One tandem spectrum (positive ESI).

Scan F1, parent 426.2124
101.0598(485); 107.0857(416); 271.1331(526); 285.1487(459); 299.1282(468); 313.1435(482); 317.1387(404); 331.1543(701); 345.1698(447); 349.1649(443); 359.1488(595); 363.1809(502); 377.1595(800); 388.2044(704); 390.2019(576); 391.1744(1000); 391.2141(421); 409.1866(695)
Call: Likely formula C21H28O8 ([M+NH4]+, ion C21H32NO8+). Estimated probability 0.95. Eluted at 463 s.
Assigned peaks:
- 101.0598: C5H9O2+
- 107.0857: C8H11+
- 285.1487: C18H21O3+
- 299.1282: C18H19O4+
- 313.1435: C19H21O4+
- 317.1387: C18H21O5+
- 331.1543: C19H23O5+ (loss of C2H9NO3)
- 345.1698: C20H25O5+ (loss of CH7NO3)
- 349.1649: C19H25O6+ (loss of C2H7NO2)
- 359.1488: C20H23O6+ (loss of CH9NO2)
- 363.1809: C20H27O6+ (loss of CH5NO2)
- 377.1595: C20H25O7+ (loss of CH7NO)
- 391.1744: C21H27O7+ (loss of H2O + NH3)
- 409.1866: C21H29O8+ (loss of NH3)

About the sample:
Source given for the study: Ocean Environmental Samples
Instrument: Q Exactive
This injection: method: Q Exactive
Study: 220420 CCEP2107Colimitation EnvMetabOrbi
Tags: Ocean
MassIVE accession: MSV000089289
